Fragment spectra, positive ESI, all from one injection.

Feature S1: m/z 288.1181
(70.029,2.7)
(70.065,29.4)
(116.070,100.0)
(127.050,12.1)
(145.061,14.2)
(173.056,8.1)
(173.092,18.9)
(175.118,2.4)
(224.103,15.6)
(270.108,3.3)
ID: C11H18N3O6+; most likely C11H17N3O6 as [M+H]+. No structure assigned. tR 0.7 min.
Possible structures for C11H17N3O6 [M+H]+ (probability): Asp-Gly-Pro, NC(CC(=O)O)C(=O)NCC(=O)N1CCCC1C(=O)O (0.27); NC(CC(=O)NCC(=O)N1CCCC1C(=O)O)C(=O)O (in silico) (0.09); other (0.64)
Peak assignments: m/z 224.103 C10H14N3O3+ (CH2O2 + H2O lost); m/z 173.092 C7H13N2O3+ (C4H5NO3 lost); m/z 173.056 C6H9N2O4+ (C5H9NO2 lost); m/z 145.061 C5H9N2O3+ (C6H9NO3 lost); m/z 127.050 C5H7N2O2+ (C6H11NO4 lost); m/z 116.070 C5H10NO2+ (C6H8N2O4 lost); m/z 70.065 C4H8N+

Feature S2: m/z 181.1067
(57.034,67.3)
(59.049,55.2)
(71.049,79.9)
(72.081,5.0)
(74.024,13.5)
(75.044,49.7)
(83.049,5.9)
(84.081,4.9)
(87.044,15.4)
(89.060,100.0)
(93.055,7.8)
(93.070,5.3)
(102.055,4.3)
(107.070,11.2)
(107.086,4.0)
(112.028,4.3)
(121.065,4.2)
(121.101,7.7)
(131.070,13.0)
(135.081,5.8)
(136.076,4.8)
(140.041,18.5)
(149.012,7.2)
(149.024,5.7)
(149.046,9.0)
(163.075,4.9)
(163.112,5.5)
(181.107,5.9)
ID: C7H17O5+; most likely C7H16O5 as [M+H]+. No structure assigned. Likely class: Glycerolipids. tR 0.7 min.
Possible structures for C7H16O5 [M+H]+ (probability): 3-(2-hydroxy-3-methoxypropoxy)propane-1,2-diol, COCC(O)COCC(O)CO (0.16); 3-[(2S)-3-hydroxy-2-methoxypropoxy]propane-1,2-diol, COC(CO)COCC(O)CO (0.12); COCC(CO)OC(CO)CO (in silico) (0.05); 2-(2-hydroxy-3-methoxypropoxy)propane-1,3-diol, COCC(O)COC(CO)CO (0.04); other (0.63)
Peak assignments: m/z 181.107 C7H17O5+ (precursor); m/z 131.070 C6H11O3+ (CH6O2 lost); m/z 107.070 C4H11O3+ (C3H6O2 lost); m/z 93.055 C3H9O3+ (C4H8O2 lost); m/z 89.060 C4H9O2+ (C3H8O3 lost); m/z 87.044 C4H7O2+ (C3H10O3 lost); m/z 83.049 C5H7O+ (C2H10O4 lost); m/z 75.044 C3H7O2+ (C4H10O3 lost); m/z 71.049 C4H7O+ (C3H10O4 lost); m/z 59.049 C3H7O+ (C4H10O4 lost); m/z 57.034 C3H5O+ (C4H12O4 lost)

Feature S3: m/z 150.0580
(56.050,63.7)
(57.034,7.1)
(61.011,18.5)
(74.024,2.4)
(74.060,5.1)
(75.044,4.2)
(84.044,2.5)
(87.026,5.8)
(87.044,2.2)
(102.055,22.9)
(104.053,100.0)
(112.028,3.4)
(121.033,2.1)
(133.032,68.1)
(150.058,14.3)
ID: Neutral formula C5H11NO2S ([M+H]+); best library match Methionine, SMILES CSCCC(N)C(=O)O. Compound class: Organic acids and derivatives > Carboxylic acids and derivatives. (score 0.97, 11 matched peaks). tR 0.8 min.
Peak assignments: m/z 150.058 C5H12NO2S+ (precursor); m/z 133.032 C5H9O2S+ (NH3 lost); m/z 104.053 C4H10NS+ (CH2O2 lost); m/z 102.055 C4H8NO2+ (CH4S lost); m/z 87.026 C4H7S+ (CH5NO2 lost); m/z 84.044 C4H6NO+ (CH6OS lost); m/z 74.060 C3H8NO+ (C2H4OS lost); m/z 74.024 C2H4NO2+ (C3H8S lost); m/z 61.011 C2H5S+ (C3H7NO2 lost); m/z 56.050 C3H6N+ (C2H6O2S lost)

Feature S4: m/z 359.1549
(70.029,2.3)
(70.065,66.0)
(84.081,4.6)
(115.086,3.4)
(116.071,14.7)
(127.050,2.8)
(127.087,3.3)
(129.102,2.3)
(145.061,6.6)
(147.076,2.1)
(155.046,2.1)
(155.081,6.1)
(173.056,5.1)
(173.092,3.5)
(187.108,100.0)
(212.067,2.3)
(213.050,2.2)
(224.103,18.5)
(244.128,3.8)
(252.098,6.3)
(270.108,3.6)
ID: C14H23N4O7+; most likely C14H22N4O7 as [M+H]+. No structure assigned. Likely class: Polypeptides. tR 0.8 min.
Possible structures for C14H22N4O7 [M+H]+ (probability): CC(NC(=O)C1CCCN1C(=O)CNC(=O)C(N)CC(=O)O)C(=O)O (in silico) (0.20); other (0.80)
Peak assignments: m/z 252.098 C11H14N3O4+ (C3H9NO3 lost); m/z 224.103 C10H14N3O3+ (C4H9NO4 lost); m/z 187.108 C8H15N2O3+ (C6H8N2O4 lost); m/z 173.056 C6H9N2O4+ (C8H14N2O3 lost); m/z 155.081 C7H11N2O2+; m/z 145.061 C5H9N2O3+; m/z 116.071 C5H10NO2+; m/z 84.081 C5H10N+; m/z 70.065 C4H8N+

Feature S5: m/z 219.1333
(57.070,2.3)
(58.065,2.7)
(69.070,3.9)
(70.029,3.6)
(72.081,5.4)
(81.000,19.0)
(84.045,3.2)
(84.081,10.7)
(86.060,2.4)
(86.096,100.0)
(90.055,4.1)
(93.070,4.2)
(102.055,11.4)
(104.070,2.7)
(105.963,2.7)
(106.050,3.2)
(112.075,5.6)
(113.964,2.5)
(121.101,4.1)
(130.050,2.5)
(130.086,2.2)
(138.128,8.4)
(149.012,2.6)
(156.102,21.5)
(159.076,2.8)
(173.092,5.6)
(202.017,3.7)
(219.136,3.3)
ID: C9H19N2O4+; most likely C9H18N2O4 as [M+H]+. No structure assigned. Likely class: Carboxylic acids and derivatives. tR 0.8 min.
Possible structures for C9H18N2O4 [M+H]+ (probability): Leu-Ser, CC(C)CC(N)C(=O)NC(CO)C(=O)O (0.07); isoleucylserine, CCC(C)C(N)C(=O)NC(CO)C(=O)O (0.03); other (0.90)
Peak assignments: m/z 219.136 C9H19N2O4+ (precursor); m/z 173.092 C7H13N2O3+ (C2H6O lost); m/z 156.102 C8H14NO2+ (CH5NO2 lost); m/z 112.075 C6H10NO+ (C3H9NO3 lost); m/z 102.055 C4H8NO2+ (C5H11NO2 lost); m/z 93.070 C7H9+ (C2H10N2O4 lost); m/z 90.055 C3H8NO2+ (C6H11NO2 lost); m/z 86.096 C5H12N+ (C4H7NO4 lost); m/z 84.081 C5H10N+ (C4H9NO4 lost); m/z 72.081 C4H10N+ (C5H9NO4 lost)

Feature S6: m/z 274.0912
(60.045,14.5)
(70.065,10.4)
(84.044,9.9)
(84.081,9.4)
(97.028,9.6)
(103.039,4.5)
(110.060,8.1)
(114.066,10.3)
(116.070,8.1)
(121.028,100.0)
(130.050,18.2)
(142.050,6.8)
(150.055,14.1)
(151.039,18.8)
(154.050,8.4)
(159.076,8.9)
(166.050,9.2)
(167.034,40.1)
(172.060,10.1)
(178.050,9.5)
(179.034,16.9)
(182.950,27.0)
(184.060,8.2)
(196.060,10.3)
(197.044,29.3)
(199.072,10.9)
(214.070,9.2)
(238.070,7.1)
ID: Ion formula C11H16NO7+; adduct and structure open. Likely class: Organooxygen compounds. tR 0.8 min.
Peak assignments: m/z 238.070 C11H12NO5+ (2 H2O lost); m/z 214.070 C9H12NO5+ (C2H4O2 lost); m/z 197.044 C9H9O5+ (C2H7NO2 lost); m/z 196.060 C9H10NO4+ (C2H6O3 lost); m/z 184.060 C8H10NO4+ (C3H6O3 lost); m/z 179.034 C9H7O4+ (C2H9NO3 lost); m/z 178.050 C9H8NO3+ (C2H8O4 lost); m/z 172.060 C7H10NO4+ (C4H6O3 lost); m/z 167.034 C8H7O4+ (C3H9NO3 lost); m/z 166.050 C8H8NO3+ (C3H8O4 lost); m/z 154.050 C7H8NO3+ (C4H8O4 lost); m/z 151.039 C8H7O3+ (C3H9NO4 lost); m/z 150.055 C8H8NO2+ (C3H8O5 lost); m/z 142.050 C6H8NO3+ (C5H8O4 lost); m/z 130.050 C5H8NO3+ (C6H8O4 lost); m/z 121.028 C7H5O2+ (C4H11NO5 lost); m/z 116.070 C5H10NO2+ (C6H6O5 lost); m/z 110.060 C6H8NO+ (C5H8O6 lost); m/z 103.039 C4H7O3+ (C7H9NO4 lost); m/z 97.028 C5H5O2+ (C6H11NO5 lost); m/z 84.081 C5H10N+ (C6H6O7 lost); m/z 84.044 C4H6NO+ (C7H10O6 lost); m/z 70.065 C4H8N+; m/z 60.045 C2H6NO+

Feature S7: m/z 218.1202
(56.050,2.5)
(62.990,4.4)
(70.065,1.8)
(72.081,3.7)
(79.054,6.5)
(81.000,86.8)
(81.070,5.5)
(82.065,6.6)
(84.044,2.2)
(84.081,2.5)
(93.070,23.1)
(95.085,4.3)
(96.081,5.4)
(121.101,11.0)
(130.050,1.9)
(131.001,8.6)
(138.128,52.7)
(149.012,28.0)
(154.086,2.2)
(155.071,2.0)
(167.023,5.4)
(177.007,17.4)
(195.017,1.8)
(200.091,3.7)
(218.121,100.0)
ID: C10H20NO2S+; most likely C10H19NO2S as [M+H]+. No structure assigned. Likely class: Sulfonyls. tR 0.9 min.
Possible structures for C10H19NO2S [M+H]+ (probability): 9-methylsulfonylnonanenitrile, CS(=O)(=O)CCCCCCCCC#N (0.46); other (0.54)
Peak assignments: m/z 218.121 C10H20NO2S+ (precursor); m/z 138.128 C9H16N+ (CH4O2S lost); m/z 121.101 C9H13+ (CH7NO2S lost); m/z 96.081 C6H10N+ (C4H10O2S lost); m/z 95.085 C7H11+ (C3H9NO2S lost); m/z 93.070 C7H9+ (C3H11NO2S lost); m/z 82.065 C5H8N+ (C5H12O2S lost); m/z 81.070 C6H9+ (C4H11NO2S lost); m/z 81.000 CH5O2S+ (C9H15N lost); m/z 79.054 C6H7+ (C4H13NO2S lost); m/z 72.081 C4H10N+ (C6H10O2S lost); m/z 62.990 CH3OS+ (C9H17NO lost)

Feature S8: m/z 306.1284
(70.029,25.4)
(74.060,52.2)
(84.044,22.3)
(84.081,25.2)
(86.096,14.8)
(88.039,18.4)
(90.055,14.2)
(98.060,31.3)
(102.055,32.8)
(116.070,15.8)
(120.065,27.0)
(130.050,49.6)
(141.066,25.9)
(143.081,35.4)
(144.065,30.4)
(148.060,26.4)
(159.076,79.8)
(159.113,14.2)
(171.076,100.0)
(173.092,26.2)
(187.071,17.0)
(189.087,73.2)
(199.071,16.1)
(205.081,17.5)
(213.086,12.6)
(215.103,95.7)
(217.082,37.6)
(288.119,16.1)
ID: C11H20N3O7+; most likely C11H19N3O7 as [M+H]+. No structure assigned. tR 0.9 min.
Possible structures for C11H19N3O7 [M+H]+ (probability): Asp-Ala-Thr, CC(NC(=O)C(N)CC(=O)O)C(=O)NC(C(=O)O)C(C)O (0.06); Asp-Thr-Ala, CC(NC(=O)C(NC(=O)C(N)CC(=O)O)C(C)O)C(=O)O (0.05); other (0.89)
Peak assignments: m/z 288.119 C11H18N3O6+ (H2O lost); m/z 217.082 C8H13N2O5+ (C3H7NO2 lost); m/z 215.103 C9H15N2O4+ (C2H5NO3 lost); m/z 213.086 C9H13N2O4+ (C2H7NO3 lost); m/z 205.081 C7H13N2O5+ (C4H7NO2 lost); m/z 199.071 C8H11N2O4+ (C3H9NO3 lost); m/z 189.087 C7H13N2O4+ (C4H7NO3 lost); m/z 187.071 C7H11N2O4+ (C4H9NO3 lost); m/z 173.092 C7H13N2O3+ (C4H7NO4 lost); m/z 171.076 C7H11N2O3+ (C4H9NO4 lost); m/z 159.113 C7H15N2O2+ (C4H5NO5 lost); m/z 159.076 C6H11N2O3+ (C5H9NO4 lost); m/z 148.060 C5H10NO4+ (C6H10N2O3 lost); m/z 144.065 C6H10NO3+ (C5H10N2O4 lost); m/z 143.081 C6H11N2O2+ (C5H9NO5 lost); m/z 141.066 C6H9N2O2+ (C5H11NO5 lost); m/z 130.050 C5H8NO3+ (C6H12N2O4 lost); m/z 120.065 C4H10NO3+ (C7H10N2O4 lost); m/z 116.070 C5H10NO2+ (C6H10N2O5 lost); m/z 102.055 C4H8NO2+; m/z 98.060 C5H8NO+; m/z 90.055 C3H8NO2+; m/z 88.039 C3H6NO2+; m/z 86.096 C5H12N+; m/z 84.081 C5H10N+; m/z 84.044 C4H6NO+; m/z 74.060 C3H8NO+; m/z 70.029 C3H4NO+

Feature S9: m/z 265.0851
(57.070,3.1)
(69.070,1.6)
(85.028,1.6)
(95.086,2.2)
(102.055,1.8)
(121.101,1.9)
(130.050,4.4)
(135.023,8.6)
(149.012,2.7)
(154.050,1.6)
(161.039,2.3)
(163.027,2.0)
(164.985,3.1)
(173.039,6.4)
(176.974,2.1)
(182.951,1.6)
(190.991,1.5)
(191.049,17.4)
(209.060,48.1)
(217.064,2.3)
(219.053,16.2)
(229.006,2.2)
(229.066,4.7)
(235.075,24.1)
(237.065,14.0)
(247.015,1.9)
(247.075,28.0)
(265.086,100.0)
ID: Level 4: C17H13O3+. tR 1.0 min.
Peak assignments: m/z 265.086 C17H13O3+ (precursor); m/z 247.075 C17H11O2+ (H2O lost); m/z 235.075 C16H11O2+ (CH2O lost); m/z 217.064 C16H9O+ (CH4O2 lost); m/z 209.060 C14H9O2+ (C3H4O lost)

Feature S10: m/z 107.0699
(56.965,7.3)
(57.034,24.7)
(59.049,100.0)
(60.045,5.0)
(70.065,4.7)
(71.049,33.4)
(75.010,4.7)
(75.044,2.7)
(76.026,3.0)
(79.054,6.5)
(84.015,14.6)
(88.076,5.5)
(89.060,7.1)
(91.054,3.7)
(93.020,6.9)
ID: C4H11O3+; most likely C4H10O3 as [M+H]+. No structure assigned. Likely class: Organooxygen compounds. tR 1.1 min.
Possible structures for C4H10O3 [M+H]+ (probability): 1-Deoxy-threitol, CC(O)C(O)CO (0.44); 1,2,4-Butanetriol, OCCC(O)CO (0.07); 2-(hydroxymethyl)propane-1,3-diol, OCC(CO)CO (0.03); other (0.46)
Peak assignments: m/z 89.060 C4H9O2+ (H2O lost); m/z 71.049 C4H7O+ (2 H2O lost); m/z 59.049 C3H7O+ (CH4O2 lost); m/z 57.034 C3H5O+ (CH6O2 lost)

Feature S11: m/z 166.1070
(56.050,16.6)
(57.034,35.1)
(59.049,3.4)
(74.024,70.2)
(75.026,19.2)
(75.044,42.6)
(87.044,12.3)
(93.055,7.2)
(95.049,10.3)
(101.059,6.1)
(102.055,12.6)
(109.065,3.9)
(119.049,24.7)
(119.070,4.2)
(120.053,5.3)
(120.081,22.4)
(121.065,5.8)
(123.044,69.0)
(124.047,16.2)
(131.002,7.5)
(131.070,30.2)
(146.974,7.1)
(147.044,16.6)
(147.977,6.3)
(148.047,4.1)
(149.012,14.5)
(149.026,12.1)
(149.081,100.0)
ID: Ion formula C6H16NO4+; adduct and structure open. tR 1.2 min.
Peak assignments: m/z 149.081 C6H13O4+ (NH3 lost); m/z 131.070 C6H11O3+ (H2O + NH3 lost); m/z 119.070 C5H11O3+ (CH5NO lost); m/z 101.059 C5H9O2+ (CH7NO2 lost); m/z 95.049 C6H7O+ (H9NO3 lost); m/z 93.055 C3H9O3+ (C3H7NO lost); m/z 87.044 C4H7O2+ (C2H9NO2 lost); m/z 75.044 C3H7O2+ (C3H9NO2 lost); m/z 57.034 C3H5O+ (C3H11NO3 lost)

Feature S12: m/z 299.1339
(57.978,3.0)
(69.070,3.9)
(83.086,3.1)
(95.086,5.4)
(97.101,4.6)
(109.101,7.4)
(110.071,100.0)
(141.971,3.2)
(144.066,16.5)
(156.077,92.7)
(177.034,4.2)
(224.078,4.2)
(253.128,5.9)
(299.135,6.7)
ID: C12H19N4O5+; most likely C12H18N4O5 as [M+H]+. No structure assigned. Likely class: Peptidomimetics. tR 1.2 min.
Possible structures for C12H18N4O5 [M+H]+ (probability): CC(O)C(=O)NCCC(=O)NC(Cc1cnc[nH]1)C(=O)O (in silico) (0.18); other (0.82)
Peak assignments: m/z 299.135 C12H19N4O5+ (precursor); m/z 156.077 C6H10N3O2+ (C6H9NO3 lost); m/z 144.066 C6H10NO3+ (C6H9N3O2 lost); m/z 110.071 C5H8N3+ (C7H11NO5 lost); m/z 109.101 C8H13+ (C4H6N4O5 lost); m/z 97.101 C7H13+; m/z 95.086 C7H11+

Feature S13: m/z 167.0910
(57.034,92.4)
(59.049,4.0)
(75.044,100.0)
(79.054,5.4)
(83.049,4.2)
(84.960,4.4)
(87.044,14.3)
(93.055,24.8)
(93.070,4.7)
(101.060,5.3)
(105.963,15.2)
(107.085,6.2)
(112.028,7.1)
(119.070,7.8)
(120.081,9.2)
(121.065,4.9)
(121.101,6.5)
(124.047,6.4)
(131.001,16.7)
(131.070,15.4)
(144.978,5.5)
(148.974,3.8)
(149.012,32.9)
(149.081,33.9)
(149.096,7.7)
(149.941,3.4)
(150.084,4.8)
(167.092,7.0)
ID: C6H15O5+; most likely C6H14O5 as [M+H]+. No structure assigned. tR 1.3 min.
Possible structures for C6H14O5 [M+H]+ (probability): Diglycerol, OCC(O)COCC(O)CO (0.48); other (0.52)
Peak assignments: m/z 167.092 C6H15O5+ (precursor); m/z 149.081 C6H13O4+ (H2O lost); m/z 131.070 C6H11O3+ (2 H2O lost); m/z 119.070 C5H11O3+ (CH4O2 lost); m/z 101.060 C5H9O2+ (CH6O3 lost); m/z 93.055 C3H9O3+ (C3H6O2 lost); m/z 87.044 C4H7O2+ (C2H8O3 lost); m/z 83.049 C5H7O+ (CH8O4 lost); m/z 75.044 C3H7O2+ (C3H8O3 lost); m/z 59.049 C3H7O+ (C3H8O4 lost); m/z 57.034 C3H5O+ (C3H10O4 lost)

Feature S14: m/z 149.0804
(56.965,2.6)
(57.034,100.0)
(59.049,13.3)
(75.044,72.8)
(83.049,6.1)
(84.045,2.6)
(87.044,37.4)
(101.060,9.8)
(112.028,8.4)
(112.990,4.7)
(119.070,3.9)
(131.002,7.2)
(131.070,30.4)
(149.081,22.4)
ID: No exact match. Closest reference: Ethylene glycol diglycidyl ether, C(COCC1CO1)OCC1CO1 ([M+H]+ 175.0965), shifted by -26.0157 (-C2H2). 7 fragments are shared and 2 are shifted. That gives C6H12O4 ([M+H]+). Treat the relationship as a lead only. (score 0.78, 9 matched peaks) Possibly an in-source product of S13. tR 1.3 min.
Peak assignments: m/z 149.081 C6H13O4+ (precursor); m/z 131.070 C6H11O3+ (H2O lost); m/z 119.070 C5H11O3+ (CH2O lost); m/z 101.060 C5H9O2+ (CH4O2 lost); m/z 87.044 C4H7O2+ (C2H6O2 lost); m/z 83.049 C5H7O+ (CH6O3 lost); m/z 75.044 C3H7O2+ (C3H6O2 lost); m/z 59.049 C3H7O+ (C3H6O3 lost); m/z 57.034 C3H5O+ (C3H8O3 lost)

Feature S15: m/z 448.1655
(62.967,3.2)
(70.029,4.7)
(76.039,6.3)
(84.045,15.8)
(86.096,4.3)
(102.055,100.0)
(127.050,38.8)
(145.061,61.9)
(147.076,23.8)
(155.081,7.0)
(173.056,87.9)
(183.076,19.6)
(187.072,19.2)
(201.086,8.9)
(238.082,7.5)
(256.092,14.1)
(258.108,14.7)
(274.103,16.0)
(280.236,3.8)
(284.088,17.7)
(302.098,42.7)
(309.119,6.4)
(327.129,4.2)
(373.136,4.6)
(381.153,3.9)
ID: C16H26N5O10+; most likely C16H25N5O10 as [M+H]+. No structure assigned. Likely class: Polypeptides. tR 1.3 min.
Possible structures for C16H25N5O10 [M+H]+ (probability): CC(NC(=O)C(CCC(=O)O)NC(=O)CNC(=O)C(N)CC(=O)O)C(=O)NCC(=O)O (in silico) (0.13); other (0.87)
Peak assignments: m/z 309.119 C13H17N4O5+ (C3H9NO5 lost); m/z 302.098 C11H16N3O7+ (C5H10N2O3 lost); m/z 284.088 C11H14N3O6+ (C5H12N2O4 lost); m/z 274.103 C10H16N3O6+ (C6H10N2O4 lost); m/z 258.108 C10H16N3O5+ (C6H10N2O5 lost); m/z 256.092 C10H14N3O5+ (C6H12N2O5 lost); m/z 238.082 C10H12N3O4+; m/z 201.086 C8H13N2O4+; m/z 187.072 C7H11N2O4+; m/z 183.076 C8H11N2O3+; m/z 173.056 C6H9N2O4+; m/z 155.081 C7H11N2O2+; m/z 147.076 C5H11N2O3+; m/z 145.061 C5H9N2O3+; m/z 127.050 C5H7N2O2+; m/z 102.055 C4H8NO2+; m/z 86.096 C5H12N+; m/z 84.045 C4H6NO+; m/z 76.039 C2H6NO2+; m/z 70.029 C3H4NO+

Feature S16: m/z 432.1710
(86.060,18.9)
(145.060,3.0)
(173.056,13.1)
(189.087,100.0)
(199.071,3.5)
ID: C16H26N5O9+; most likely C16H25N5O9 as [M+H]+. No structure assigned. tR 1.3 min.
Peak assignments: m/z 189.087 C7H13N2O4+; m/z 173.056 C6H9N2O4+; m/z 86.060 C4H8NO+

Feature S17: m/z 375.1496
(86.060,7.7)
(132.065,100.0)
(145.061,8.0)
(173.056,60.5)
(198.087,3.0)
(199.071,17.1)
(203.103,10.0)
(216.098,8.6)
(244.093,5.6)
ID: C14H23N4O8+; most likely C14H22N4O8 as [M+H]+. No structure assigned. tR 1.3 min.
Peak assignments: m/z 244.093 C9H14N3O5+ (C5H9NO3 lost); m/z 216.098 C8H14N3O4+ (C6H9NO4 lost); m/z 203.103 C8H15N2O4+ (C6H8N2O4 lost); m/z 199.071 C8H11N2O4+ (C6H12N2O4 lost); m/z 173.056 C6H9N2O4+; m/z 145.061 C5H9N2O3+; m/z 132.065 C5H10NO3+; m/z 86.060 C4H8NO+

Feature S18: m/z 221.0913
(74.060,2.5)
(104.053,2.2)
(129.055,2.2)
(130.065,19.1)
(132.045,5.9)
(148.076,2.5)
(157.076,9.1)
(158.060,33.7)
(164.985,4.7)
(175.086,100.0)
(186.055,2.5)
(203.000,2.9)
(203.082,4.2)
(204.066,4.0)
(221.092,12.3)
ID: C11H13N2O3+; most likely C11H12N2O3 as [M+H]+. No structure assigned. Likely class: Indoles and derivatives. tR 1.5 min.
Possible structures for C11H12N2O3 [M+H]+ (probability): Oxindolylalanine, NC(CC1C(=O)Nc2ccccc21)C(=O)O (0.50); O=C(O)C1CC2c3ccccc3NOC2N1 (0.04); 2-(3-amino-2-oxo-3,4-dihydro-1H-quinolin-4-yl)acetic acid, NC1C(=O)Nc2ccccc2C1CC(=O)O (0.04); O=C(O)C1CC2(O)c3ccccc3NC2N1 (0.03); other (0.39)
Peak assignments: m/z 221.092 C11H13N2O3+ (precursor); m/z 204.066 C11H10NO3+ (NH3 lost); m/z 203.082 C11H11N2O2+ (H2O lost); m/z 175.086 C10H11N2O+ (CH2O2 lost); m/z 158.060 C10H8NO+ (CH5NO2 lost); m/z 157.076 C10H9N2+ (CH2O2 + H2O lost); m/z 132.045 C8H6NO+ (C3H7NO2 lost); m/z 130.065 C9H8N+ (C2H5NO3 lost)

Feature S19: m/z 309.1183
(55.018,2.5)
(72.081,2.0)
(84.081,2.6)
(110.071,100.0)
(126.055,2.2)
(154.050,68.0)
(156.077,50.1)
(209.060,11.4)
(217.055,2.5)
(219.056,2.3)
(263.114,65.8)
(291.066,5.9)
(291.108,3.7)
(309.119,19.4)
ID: C13H17N4O5+; most likely C13H16N4O5 as [M+H]+. No structure assigned. tR 1.5 min.
Possible structures for C13H16N4O5 [M+H]+ (probability): O=C(CCN1C(=O)CCC1=O)NC(Cc1cnc[nH]1)C(=O)O (in silico) (0.18); other (0.82)
Peak assignments: m/z 309.119 C13H17N4O5+ (precursor); m/z 263.114 C12H15N4O3+ (CH2O2 lost); m/z 156.077 C6H10N3O2+ (C7H7NO3 lost); m/z 154.050 C7H8NO3+ (C6H9N3O2 lost); m/z 110.071 C5H8N3+ (C8H9NO5 lost)

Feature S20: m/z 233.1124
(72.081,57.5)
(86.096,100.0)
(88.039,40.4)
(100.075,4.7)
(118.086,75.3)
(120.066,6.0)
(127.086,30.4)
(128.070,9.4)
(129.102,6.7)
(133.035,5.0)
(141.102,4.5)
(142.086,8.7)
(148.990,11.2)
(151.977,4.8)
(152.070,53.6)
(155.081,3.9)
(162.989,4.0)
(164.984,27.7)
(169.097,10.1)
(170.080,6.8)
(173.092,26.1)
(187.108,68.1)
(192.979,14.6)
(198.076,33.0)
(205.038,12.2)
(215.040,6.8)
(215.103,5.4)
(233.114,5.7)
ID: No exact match. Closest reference: aspartylleucine, CC(C)CC(NC(=O)C(N)CC(=O)O)C(=O)O ([M+H]+ 247.1288), shifted by -14.0157 (-CH2). 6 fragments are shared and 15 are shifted. Likely C9H16N2O5, observed as [M+H]+. The scaffold is a hypothesis. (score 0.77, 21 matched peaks). tR 1.5 min.
Peak assignments: m/z 233.114 C9H17N2O5+ (precursor); m/z 215.103 C9H15N2O4+ (H2O lost); m/z 198.076 C9H12NO4+ (H2O + NH3 lost); m/z 187.108 C8H15N2O3+ (CH2O2 lost); m/z 173.092 C7H13N2O3+ (C2H4O2 lost); m/z 170.080 C8H12NO3+ (CH5NO2 lost); m/z 169.097 C8H13N2O2+ (CH2O2 + H2O lost); m/z 155.081 C7H11N2O2+ (C2H6O3 lost); m/z 152.070 C8H10NO2+ (CH7NO3 lost); m/z 142.086 C7H12NO2+ (C2H5NO3 lost); m/z 141.102 C7H13N2O+ (C2H4O4 lost); m/z 129.102 C6H13N2O+ (C3H4O4 lost); m/z 127.086 C6H11N2O+ (C3H6O4 lost); m/z 118.086 C5H12NO2+ (C4H5NO3 lost); m/z 88.039 C3H6NO2+ (C6H11NO3 lost); m/z 86.096 C5H12N+ (C4H5NO5 lost); m/z 72.081 C4H10N+ (C5H7NO5 lost)

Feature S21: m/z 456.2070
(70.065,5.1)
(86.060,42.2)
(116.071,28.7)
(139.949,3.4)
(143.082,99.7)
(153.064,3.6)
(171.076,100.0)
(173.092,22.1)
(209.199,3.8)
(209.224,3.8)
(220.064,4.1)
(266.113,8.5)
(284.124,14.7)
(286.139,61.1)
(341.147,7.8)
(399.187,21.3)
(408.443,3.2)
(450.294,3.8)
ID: C19H30N5O8+; most likely C19H29N5O8 as [M+H]+. No structure assigned. tR 1.5 min.
Possible structures for C19H29N5O8 [M+H]+ (probability): NCC(=O)N1CC(O)CC1C(=O)N1CC(O)CC1C(=O)NCC(=O)N1CCCC1C(=O)O (in silico) (0.22); other (0.78)
Peak assignments: m/z 399.187 C17H27N4O7+ (C2H3NO lost); m/z 286.139 C12H20N3O5+ (C7H10N2O3 lost); m/z 284.124 C12H18N3O5+ (C7H12N2O3 lost); m/z 266.113 C12H16N3O4+ (C7H14N2O4 lost); m/z 173.092 C7H13N2O3+; m/z 171.076 C7H11N2O3+; m/z 143.082 C6H11N2O2+; m/z 116.071 C5H10NO2+; m/z 86.060 C4H8NO+; m/z 70.065 C4H8N+

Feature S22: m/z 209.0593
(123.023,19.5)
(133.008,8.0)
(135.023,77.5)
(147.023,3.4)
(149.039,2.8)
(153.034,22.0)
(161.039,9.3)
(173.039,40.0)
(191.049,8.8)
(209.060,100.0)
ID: Precursor ion composition C14H9O2+; no structure assigned. tR 1.6 min.

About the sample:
Organism: Nasua nasua
Instrument: Q Exactive
Study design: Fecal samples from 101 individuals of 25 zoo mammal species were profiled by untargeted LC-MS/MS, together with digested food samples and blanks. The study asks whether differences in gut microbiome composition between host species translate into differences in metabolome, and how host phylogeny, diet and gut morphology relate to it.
Extract: 50% methanol
Method: LC-MS/MS, Q Exactive, DDA
Material: feces
Study: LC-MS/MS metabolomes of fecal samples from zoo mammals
